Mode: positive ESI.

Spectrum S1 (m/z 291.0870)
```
123.0444 Th, 49 <C7H7O2+>
139.0392 Th, 100 <C7H7O3+>
147.0441 Th, 21 <C9H7O2+>
165.0547 Th, 18 <C9H9O3+>
207.0657 Th, 8 <C11H11O4+ (C4H4O2 lost)>
291.0839 Th, 6 <C15H15O6+ precursor>
```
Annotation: Level 2: epicatechin | C15H14O6 | [M+H]+ | Oc1cc(O)c2c(c1)OC(c1ccc(O)c(O)c1)C(O)C2 Alternative with the same formula: 3`,4,4`,5,7-Pentahydroxyflavan (Oc1cc(O)c2c(c1)OC(c1ccc(O)c(O)c1)CC2O). Retention 0.1 min.

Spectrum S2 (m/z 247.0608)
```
98.9849 Th, 5
109.0655 Th, 6
135.0809 Th, 6
163.0394 Th, 10 <C9H7O3+ (C4H4O2 lost)>
173.0594 Th, 5 <C11H9O2+ (C2H2O3 lost)>
177.0552 Th, 5 <C10H9O3+ (C3H2O2 lost)>
182.9966 Th, 5
187.0763 Th, 7
188.9606 Th, 7
201.0072 Th, 13
201.0551 Th, 25 <C12H9O3+ (CH2O2 lost)>
203.0709 Th, 9 <C12H11O3+ (CO2 lost)>
205.0501 Th, 9 <C11H9O4+ (C2H2O lost)>
219.0186 Th, 8
219.0659 Th, 6 <C12H11O4+ (CO lost)>
229.0499 Th, 31 <C13H9O4+ (H2O lost)>
229.1228 Th, 6
247.0594 Th, 100 <C13H11O5+ precursor>
```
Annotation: Ion formula C13H11O5+; adduct and structure open. Retention 0.3 min.
Chance of each structure for C13H10O5 [M+H]+: Citromycin, Cc1cc(=O)c2c(o1)-c1cc(O)c(O)cc1OC2 6% | hispidin, O=c1cc(O)cc(C=Cc2ccc(O)c(O)c2)o1 5% | none of these 89%

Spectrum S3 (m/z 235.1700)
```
57.0708 Th, 14 <C4H9+>
81.0706 Th, 2 <C6H9+>
95.0861 Th, 2 <C7H11+>
107.0867 Th, 2 <C8H11+>
109.1016 Th, 2 <C8H13+>
115.0368 Th, 3
119.0858 Th, 2 <C9H11+>
121.1015 Th, 2 <C9H13+>
123.0443 Th, 2 <C7H7O2+>
133.1010 Th, 2 <C10H13+>
161.1333 Th, 2 <C12H17+ (C3H6O2 lost)>
179.1068 Th, 20 <C11H15O2+ (C4H8 lost)>
188.9603 Th, 3
189.1643 Th, 3 <C14H21+ (CH2O2 lost)>
217.1224 Th, 2
217.1591 Th, 2 <C15H21O+ (H2O lost)>
217.1962 Th, 2
235.1695 Th, 100 <C15H23O2+ precursor>
```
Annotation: Ion C15H23O2+, likely [M+H]+ of C15H22O2; structure open. Retention 0.3 min.
Chance of each structure for C15H22O2 [M+H]+: 3,5-Ditert-butyl-4-hydroxybenzaldehyde, CC(C)(C)c1cc(C=O)cc(C(C)(C)C)c1O 30% | 3,5-Di-tert-butylsalicylaldehyde, CC(C)(C)c1cc(C=O)c(O)c(C(C)(C)C)c1 10% | none of these 60%

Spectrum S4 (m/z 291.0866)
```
123.0444 Th, 52 <C7H7O2+>
139.0391 Th, 100 <C7H7O3+>
147.0442 Th, 17 <C9H7O2+>
161.0601 Th, 5 <C10H9O2+>
165.0547 Th, 19 <C9H9O3+>
207.0654 Th, 8 <C11H11O4+ (C4H4O2 lost)>
291.0855 Th, 8 <C15H15O6+ precursor>
```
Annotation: Neutral formula C15H14O6 ([M+H]+); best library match epicatechin, SMILES Oc1cc(O)c2c(c1)OC(c1ccc(O)c(O)c1)C(O)C2. Alternative with the same formula: 3`,4,4`,5,7-Pentahydroxyflavan (Oc1cc(O)c2c(c1)OC(c1ccc(O)c(O)c1)CC2O). Retention 0.5 min.

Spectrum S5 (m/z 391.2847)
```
57.0709 Th, 8 <C4H9+>
71.0862 Th, 16 <C5H11+>
105.0708 Th, 8 <C8H9+>
133.1018 Th, 7 <C10H13+>
135.1173 Th, 8 <C10H15+>
145.1022 Th, 9 <C11H13+>
147.1176 Th, 9 <C11H15+>
149.0235 Th, 100 <C8H5O3+>
159.1171 Th, 25 <C12H15+>
161.1335 Th, 6 <C12H17+>
167.0339 Th, 12 <C8H7O4+>
199.1491 Th, 8 <C15H19+>
213.1650 Th, 6 <C16H21+>
319.2437 Th, 6 <C24H31+ (H8O4 lost)>
337.2526 Th, 15 <C24H33O+ (3 H2O lost)>
355.2627 Th, 68 <C24H35O2+ (2 H2O lost)>
373.2736 Th, 26 <C24H37O3+ (H2O lost)>
391.2852 Th, 8 <C24H39O4+ precursor>
```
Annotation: Ion formula C24H39O4+; adduct and structure open. Retention 0.6 min.

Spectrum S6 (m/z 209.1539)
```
55.0187 Th, 16 <C3H3O+>
93.0703 Th, 17 <C7H9+>
95.0858 Th, 17 <C7H11+>
99.0810 Th, 17 <C6H11O+>
107.0862 Th, 23 <C8H11+>
109.1019 Th, 19 <C8H13+>
121.0652 Th, 19 <C8H9O+ (C5H12O lost)>
121.1016 Th, 21 <C9H13+ (C4H8O2 lost)>
125.0963 Th, 36 <C8H13O+ (C5H8O lost)>
149.0962 Th, 53 <C10H13O+ (C3H8O lost)>
149.1326 Th, 17 <C11H17+ (C2H4O2 lost)>
151.1122 Th, 36 <C10H15O+ (C3H6O lost)>
153.0912 Th, 16 <C9H13O2+ (C4H8 lost)>
153.1389 Th, 19
177.0548 Th, 22
181.1342 Th, 25
191.1436 Th, 40 <C13H19O+ (H2O lost)>
209.1540 Th, 100 <C13H21O2+ precursor>
```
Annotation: Formula only (level 4): ion C13H21O2+; adduct uncertain. Retention 0.8 min.

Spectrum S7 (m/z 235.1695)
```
57.0707 Th, 14 <C4H9+>
95.0862 Th, 2 <C7H11+>
105.0705 Th, 3 <C8H9+>
107.0860 Th, 3 <C8H11+>
115.0370 Th, 4
119.0860 Th, 2 <C9H11+>
121.1013 Th, 2 <C9H13+>
123.0444 Th, 2 <C7H7O2+>
133.1013 Th, 2 <C10H13+>
179.1069 Th, 21 <C11H15O2+ (C4H8 lost)>
188.9608 Th, 5
189.0074 Th, 2
189.1639 Th, 4 <C14H21+ (CH2O2 lost)>
199.1488 Th, 2 <C15H19+ (2 H2O lost)>
206.9704 Th, 2
217.1219 Th, 2
217.1596 Th, 3 <C15H21O+ (H2O lost)>
235.1695 Th, 100 <C15H23O2+ precursor>
```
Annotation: Ion formula C15H23O2+; adduct and structure open. Retention 1.0 min.

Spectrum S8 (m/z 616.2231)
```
77.1127 Th, 5
80.9487 Th, 10
148.0042 Th, 100
271.0567 Th, 6
309.8016 Th, 21
309.8398 Th, 11
375.2294 Th, 9
393.2404 Th, 65
404.7220 Th, 4
411.2507 Th, 69 <C24H36NaO4+>
482.2336 Th, 8
500.2428 Th, 9
518.2538 Th, 12
536.2672 Th, 69 <C26H43NNaO7S+ (SO3 lost)>
```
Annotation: Ion C26H43NNaO10S2+, likely [M+Na]+ of C26H43NO10S2; structure open. Likely class: Steroids and steroid derivatives. Retention 2.9 min.
Chance of each structure for C26H43NO10S2 [M+Na]+: CC(CCC(=O)NCCS(=O)(=O)O)C1CCC2C3C(=O)CC4CC(OS(=O)(=O)O)CCC4(C)C3CC(O)C12C (in silico) 7% | CC(CCC(=O)NCCS(=O)(=O)O)C1CCC2C3C(OS(=O)(=O)O)CC4CC(=O)CCC4(C)C3CC(O)C12C (in silico) 4% | none of these 89%

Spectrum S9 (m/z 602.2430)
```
148.0040 Th, 100
309.8040 Th, 8
309.8413 Th, 7
486.2648 Th, 49
504.2769 Th, 25 <C26H43NNaO5S+ (H2O4S lost)>
```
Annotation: Ion C26H45NNaO9S2+, likely [M+Na]+ of C26H45NO9S2; structure open. Likely class: Steroids and steroid derivatives. Retention 3.4 min.
Chance of each structure for C26H45NO9S2 [M+Na]+: Taurochenodeoxycholic acid 7-sulfate, CC(CCC(=O)NCCS(=O)(=O)O)C1CCC2C3C(OS(=O)(=O)O)CC4CC(O)CCC4(C)C3CCC12C 5% | Taurochenodeoxycholic acid 3-sulfate, CC(CCC(=O)NCCS(=O)(=O)O)C1CCC2C3C(O)CC4CC(OS(=O)(=O)O)CCC4(C)C3CCC12C 5% | none of these 90%

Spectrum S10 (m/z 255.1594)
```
57.0707 Th, 7 <C4H9+>
95.0861 Th, 5 <C7H11+>
109.1017 Th, 15 <C8H13+>
137.0963 Th, 6 <C9H13O+>
139.0755 Th, 11 <C8H11O2+>
149.1328 Th, 10 <C11H17+>
151.1483 Th, 11 <C11H19+>
167.1432 Th, 9 <C11H19O+ (C3H4O3 lost)>
195.1383 Th, 100 <C12H19O2+ (C2H4O2 lost)>
255.1592 Th, 11 <C14H23O4+ precursor>
```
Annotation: Ion formula C14H23O4+; adduct and structure open. Retention 3.8 min.

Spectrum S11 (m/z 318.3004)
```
55.0187 Th, 6 <C3H3O+>
57.0707 Th, 2 <C4H9+>
60.0453 Th, 13 <C2H6NO+>
70.0659 Th, 3 <C4H8N+>
88.0764 Th, 8 <C4H10NO+>
102.0919 Th, 6 <C5H12NO+>
113.0602 Th, 41 <C6H9O2+>
248.8923 Th, 2
256.2638 Th, 38 <C16H34NO+ (C2H6O2 lost)>
277.1775 Th, 6
282.2803 Th, 4 <C18H36NO+ (2 H2O lost)>
300.2904 Th, 6 <C18H38NO2+ (H2O lost)>
318.3008 Th, 100 <C18H40NO3+ precursor>
```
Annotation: Ion formula C18H40NO3+; adduct and structure open. Retention 4.3 min.

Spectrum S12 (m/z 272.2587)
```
86.0607 Th, 6 <C4H8NO+>
100.0762 Th, 14 <C5H10NO+>
254.2481 Th, 100 <C16H32NO+ (H2O lost)>
272.2586 Th, 40 <C16H34NO2+ precursor>
```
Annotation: Ion C16H34NO2+, likely [M+H]+ of C16H33NO2; structure open. Retention 4.3 min.
Chance of each structure for C16H33NO2 [M+H]+: CCCCCCCCCCCCN1CCOC(O)C1 (in silico) 11% | none of these 89%

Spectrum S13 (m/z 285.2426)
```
55.0551 Th, 4 <C4H7+>
57.0344 Th, 16 <C3H5O+>
57.0707 Th, 45 <C4H9+>
67.0550 Th, 9 <C5H7+>
69.0706 Th, 12 <C5H9+>
71.0863 Th, 39 <C5H11+>
81.0706 Th, 17 <C6H9+>
83.0862 Th, 7 <C6H11+>
85.1018 Th, 22 <C6H13+>
89.0603 Th, 6
95.0861 Th, 26 <C7H11+>
97.1017 Th, 6 <C7H13+>
109.1017 Th, 14 <C8H13+>
111.1173 Th, 5 <C8H15+>
123.1172 Th, 7 <C9H15+>
211.2055 Th, 7 <C14H27O+ (C3H6O2 lost)>
229.2165 Th, 8 <C14H29O2+ (C3H4O lost)>
285.2426 Th, 100 <C17H33O3+ precursor>
```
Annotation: C17H34O4, seen as [M+H-H2O]+: MG 14:0. Branching and the place of the chain on the backbone are not determined. Retention 4.8 min.

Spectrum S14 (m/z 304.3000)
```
58.0660 Th, 13 <C3H8N+>
90.9772 Th, 2
91.0549 Th, 43 <C7H7+>
212.2375 Th, 23 <C14H30N+ (C7H8 lost)>
263.1988 Th, 2
304.3003 Th, 100 <C21H38N+ precursor>
```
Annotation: [M]+ of C21H38N: Benzododecinium, CCCCCCCCCCCC[N+](C)(C)Cc1ccccc1, or an isomer much like it. Retention 5.0 min.
Chance of each structure for C21H38N [M]+: Benzododecinium, CCCCCCCCCCCC[N+](C)(C)Cc1ccccc1 97% | none of these 3%

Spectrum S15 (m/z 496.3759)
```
57.0344 Th, 11 <C3H5O+>
57.0708 Th, 25 <C4H9+>
62.0609 Th, 100 <C2H8NO+>
71.0863 Th, 27 <C5H11+>
75.0448 Th, 55 <C3H7O2+>
83.0862 Th, 5 <C6H11+>
85.1018 Th, 19 <C6H13+>
86.0971 Th, 12 <C5H12N+>
97.1019 Th, 8 <C7H13+>
98.9849 Th, 26 <H4O4P+>
104.1076 Th, 43 <C5H14NO+>
142.0267 Th, 5 <C2H9NO4P+>
155.0103 Th, 14 <C3H8O5P+>
173.0215 Th, 9 <C3H10O6P+>
184.0736 Th, 66 <C5H15NO4P+>
299.2577 Th, 13 <C18H35O3+>
355.3582 Th, 12 <C23H47O2+>
453.3348 Th, 24 <C23H50O6P+ (C2H5N lost)>
```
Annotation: Ion formula C25H55NO6P+; adduct and structure open. Retention 5.1 min.

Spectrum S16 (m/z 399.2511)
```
55.0551 Th, 29 <C4H7+>
57.0708 Th, 71 <C4H9+ from *CCCC>
59.0500 Th, 8 <C3H7O+>
83.0862 Th, 32 <C6H11+>
98.9847 Th, 15 <H4O4P+>
101.0966 Th, 46 <C6H13O+ from *CCOCCCC>
125.0001 Th, 6 <C2H6O4P+>
142.1229 Th, 4
143.0106 Th, 16 <C2H8O5P+>
199.0733 Th, 100 <C6H16O5P+>
299.1621 Th, 41 <C12H28O6P+ from *OP(=O)(OCCOCCCC)OCCOCCCC>
399.2503 Th, 7 <C18H40O7P+ precursor>
```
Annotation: C18H39O7P, seen as [M+H]+; assigned to Tri(butoxyethyl)phosphate, CCCCOCCOP(=O)(OCCOCCCC)OCCOCCCC. Retention 5.2 min.
Chance of each structure for C18H39O7P [M+H]+: Tri(butoxyethyl)phosphate, CCCCOCCOP(=O)(OCCOCCCC)OCCOCCCC 97% | none of these 3%

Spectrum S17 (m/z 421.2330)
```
80.9486 Th, 6
90.9773 Th, 7
95.0862 Th, 1 <C7H11+>
141.0893 Th, 2 <C6H14NaO2+>
146.9819 Th, 33 <C2H5NaO4P+>
155.0105 Th, 4
158.9645 Th, 3
203.0446 Th, 6 <C6H13NaO4P+>
216.9228 Th, 3
221.0553 Th, 10 <C6H15NaO5P+>
226.9522 Th, 2
321.1442 Th, 27 <C12H27NaO6P+>
341.2661 Th, 5 <C18H38NaO4+ (HPO3 lost)>
421.2331 Th, 100 <C18H39NaO7P+ precursor>
```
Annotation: Ion C18H39NaO7P+, likely [M+Na]+ of C18H39O7P; structure open. Likely class: Organic phosphoric acids and derivatives. Retention 5.2 min.
Chance of each structure for C18H39O7P [M+Na]+: Tri(butoxyethyl)phosphate, CCCCOCCOP(=O)(OCCOCCCC)OCCOCCCC 17% | none of these 83%

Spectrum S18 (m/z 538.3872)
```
60.0816 Th, 6 <C3H10N+>
86.0971 Th, 18 <C5H12N+>
104.1075 Th, 90 <C5H14NO+>
125.0001 Th, 6 <C2H6O4P+>
184.0736 Th, 100 <C5H15NO4P+>
520.3773 Th, 5 <C27H55NO6P+ (H2O lost)>
538.3876 Th, 12 <C27H57NO7P+ precursor>
```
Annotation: LPC 19:0, C27H56NO7P, [M+H]+; lysophosphatidylcholine by its class-specific fragments. The spectrum gives chain length, not branching or attachment site. Retention 5.2 min.

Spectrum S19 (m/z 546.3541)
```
86.0971 Th, 16 <C5H12N+>
104.1075 Th, 100 <C5H14NO+>
146.9820 Th, 17 <C2H5NaO4P+>
184.0736 Th, 8
341.3051 Th, 7 <C21H41O3+>
487.2801 Th, 34 <C23H45NaO7P+ (C3H9N lost)>
546.3523 Th, 9 <C26H54NNaO7P+ precursor>
```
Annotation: Lipid LPC 18:0 (C26H54NO7P, [M+Na]+), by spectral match. Retention 5.3 min.

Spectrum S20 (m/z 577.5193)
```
55.0551 Th, 28 <C4H7+>
57.0708 Th, 86 <C4H9+>
67.0550 Th, 48 <C5H7+>
69.0707 Th, 62 <C5H9+>
71.0863 Th, 65 <C5H11+>
81.0706 Th, 87 <C6H9+>
83.0862 Th, 72 <C6H11+>
85.1019 Th, 39 <C6H13+>
93.0705 Th, 21 <C7H9+>
95.0861 Th, 100 <C7H11+>
97.1018 Th, 48 <C7H13+>
109.1017 Th, 51 <C8H13+>
111.1174 Th, 15 <C8H15+>
121.1016 Th, 31 <C9H13+>
123.1171 Th, 19 <C9H15+>
135.1171 Th, 23 <C10H15+>
265.2523 Th, 16 <C18H33O+>
577.5192 Th, 97 <C37H69O4+ precursor>
```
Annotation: Ion formula probably C37H69O4+. Retention 5.4 min.

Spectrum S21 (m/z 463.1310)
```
73.0476 Th, 5
91.0580 Th, 25 <C4H11S+>
114.0738 Th, 5
149.0451 Th, 7
167.0556 Th, 23
223.0639 Th, 70
225.0431 Th, 58
227.0225 Th, 11
281.0513 Th, 9
283.0307 Th, 8
285.0099 Th, 10
297.0826 Th, 7 <C20H10FN2+>
299.0619 Th, 100 <C16H13NO3S+•>
303.0207 Th, 5 <C15H6F3N2S+>
355.0702 Th, 15 <C19H10F3N2O2+>
359.0285 Th, 5
373.0810 Th, 5 <C19H12F3N2O3+ (C4H10S lost)>
```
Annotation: Ion formula C23H22F3N2O3S+; adduct and structure open. Retention 5.4 min.

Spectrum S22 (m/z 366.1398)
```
60.0452 Th, 26 <C2H6NO+>
61.0292 Th, 9 <C2H5O2+>
84.0450 Th, 10 <C4H6NO+>
85.0290 Th, 9 <C4H5O2+>
91.0395 Th, 10 <C3H7O3+>
96.0449 Th, 12 <C5H6NO+>
97.0289 Th, 12 <C5H5O2+>
98.0605 Th, 14 <C5H8NO+>
108.0447 Th, 5 <C6H6NO+>
126.0552 Th, 55 <C6H8NO2+>
127.0392 Th, 10 <C6H7O3+>
138.0551 Th, 79 <C7H8NO2+>
144.0656 Th, 81 <C6H10NO3+>
168.0656 Th, 27 <C8H10NO3+>
186.0762 Th, 100 <C8H12NO4+>
204.0868 Th, 61 <C8H14NO5+>
366.1393 Th, 11 <C14H24NO10+ precursor>
```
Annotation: Ion formula C14H24NO10+; adduct and structure open. Likely class: Organooxygen compounds. Retention 5.5 min.

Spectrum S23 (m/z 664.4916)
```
57.0707 Th, 25 <C4H9+>
67.0550 Th, 10 <C5H7+>
69.0707 Th, 23 <C5H9+>
71.0863 Th, 21 <C5H11+>
81.0705 Th, 31 <C6H9+>
83.0862 Th, 19 <C6H11+>
85.1018 Th, 12 <C6H13+>
95.0861 Th, 34 <C7H11+>
97.1017 Th, 15 <C7H13+>
109.1016 Th, 22 <C8H13+>
111.1172 Th, 13 <C8H15+>
123.1171 Th, 13 <C9H15+>
137.1327 Th, 7 <C10H17+>
250.2528 Th, 6 <C17H32N+>
268.2637 Th, 9 <C17H34NO+>
299.2583 Th, 6 <C18H35O3+>
523.4727 Th, 100 <C33H63O4+>
600.5690 Th, 9
```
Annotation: phosphatidylethanolamine; PE 30:0; C35H70NO8P; [M+H]+. Retention 5.5 min.

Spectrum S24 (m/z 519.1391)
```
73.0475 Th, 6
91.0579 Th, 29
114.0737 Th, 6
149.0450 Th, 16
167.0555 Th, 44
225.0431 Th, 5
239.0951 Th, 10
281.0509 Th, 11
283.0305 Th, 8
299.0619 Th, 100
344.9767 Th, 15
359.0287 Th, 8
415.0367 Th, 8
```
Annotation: Unassigned. Retention 5.6 min.

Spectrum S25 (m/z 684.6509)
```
57.0707 Th, 7 <C4H9+>
60.0453 Th, 100 <C2H6NO+>
69.0707 Th, 8 <C5H9+>
81.0706 Th, 7 <C6H9+>
83.0863 Th, 8 <C6H11+>
86.0608 Th, 11 <C4H8NO+>
90.9772 Th, 8
95.0861 Th, 10 <C7H11+>
216.9231 Th, 8
218.9197 Th, 8
226.9512 Th, 7
252.2690 Th, 11 <C17H34N+>
264.2688 Th, 46 <C18H34N+>
265.2529 Th, 12 <C18H33O+>
282.2795 Th, 87 <C18H36NO+>
300.2901 Th, 25 <C18H38NO2+>
310.3105 Th, 10 <C20H40NO+>
666.6410 Th, 29 <C42H84NO4+ (H2O lost)>
```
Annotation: Ion C42H86NO5+, likely [M+H]+ of C42H85NO5; structure open. Retention 6.1 min.

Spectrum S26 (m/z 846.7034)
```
60.0452 Th, 87 <C2H6NO+>
83.0862 Th, 7 <C6H11+>
86.0607 Th, 11 <C4H8NO+>
91.0580 Th, 17
95.0861 Th, 8 <C7H11+>
97.1016 Th, 7 <C7H13+>
252.2691 Th, 14 <C17H34N+>
264.2688 Th, 52 <C18H34N+>
265.2534 Th, 15 <C18H33O+>
282.2794 Th, 100 <C18H36NO+>
292.3011 Th, 7 <C20H38N+>
299.0625 Th, 8
300.2897 Th, 29 <C18H38NO2+>
310.3099 Th, 14
384.3849 Th, 7 <C24H50NO2+>
648.6285 Th, 8 <C42H82NO3+>
666.6403 Th, 40 <C42H84NO4+>
684.6523 Th, 9 <C42H86NO5+>
```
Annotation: Ion C48H96NO10+, likely [M+H]+ of C48H95NO10; structure open. Retention 6.3 min.

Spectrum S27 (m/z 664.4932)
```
55.0551 Th, 6 <C4H7+>
57.0708 Th, 21 <C4H9+>
67.0550 Th, 9 <C5H7+>
69.0707 Th, 18 <C5H9+>
71.0863 Th, 12 <C5H11+>
81.0706 Th, 28 <C6H9+>
83.0862 Th, 13 <C6H11+>
85.1018 Th, 12 <C6H13+>
90.9773 Th, 6
95.0861 Th, 37 <C7H11+>
97.1018 Th, 12 <C7H13+>
109.1016 Th, 20 <C8H13+>
111.1172 Th, 9 <C8H15+>
123.1171 Th, 10 <C9H15+>
137.1329 Th, 7 <C10H17+>
268.2631 Th, 8 <C17H34NO+>
299.2583 Th, 5 <C18H35O3+>
523.4730 Th, 100 <C33H63O4+>
```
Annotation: Fragments are those of a phosphatidylethanolamine. Mass fits PE 30:0, C35H70NO8P, as [M+H]+. Sum composition; the individual chains are not resolved. Retention 7.8 min.

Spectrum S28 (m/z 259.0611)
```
80.9485 Th, 6
81.0341 Th, 4 <C5H5O+>
84.9601 Th, 3
97.0288 Th, 4 <C5H5O2+>
99.0442 Th, 4
123.8603 Th, 3
133.0288 Th, 14 <C8H5O2+>
141.1130 Th, 3
147.0446 Th, 5 <C9H7O2+>
149.0240 Th, 6 <C8H5O3+>
175.0393 Th, 3 <C10H7O3+ (C4H4O2 lost)>
183.9832 Th, 3
189.0554 Th, 5 <C11H9O3+ (C3H2O2 lost)>
203.0710 Th, 20 <C12H11O3+ (C2O2 lost)>
217.9563 Th, 3
231.0658 Th, 11 <C13H11O4+ (CO lost)>
241.0505 Th, 15 <C14H9O4+ (H2O lost)>
259.0602 Th, 100 <C14H11O5+ precursor>
```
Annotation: Ion formula C14H11O5+; adduct and structure open. Retention 8.1 min.

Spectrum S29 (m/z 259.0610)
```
70.0915 Th, 3
80.9485 Th, 7
97.0287 Th, 4 <C5H5O2+>
123.0452 Th, 3 <C7H7O2+>
133.0285 Th, 8 <C8H5O2+>
147.0440 Th, 4 <C9H7O2+>
149.0125 Th, 5
149.0235 Th, 5 <C8H5O3+>
163.0388 Th, 5 <C9H7O3+ (C5H4O2 lost)>
175.0389 Th, 9 <C10H7O3+ (C4H4O2 lost)>
177.0069 Th, 5
189.0544 Th, 5 <C11H9O3+ (C3H2O2 lost)>
203.0709 Th, 20 <C12H11O3+ (C2O2 lost)>
213.0542 Th, 4 <C13H9O3+ (CH2O2 lost)>
217.9595 Th, 4
231.0653 Th, 17 <C13H11O4+ (CO lost)>
241.0500 Th, 17 <C14H9O4+ (H2O lost)>
259.0604 Th, 100 <C14H11O5+ precursor>
```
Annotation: Ion formula C14H11O5+; adduct and structure open. Retention 8.8 min.

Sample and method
Acquired on: Q Exactive
This injection: run type: blank
Title: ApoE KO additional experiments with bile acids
Tags: Fecal, Mice, Bile acids
Accession: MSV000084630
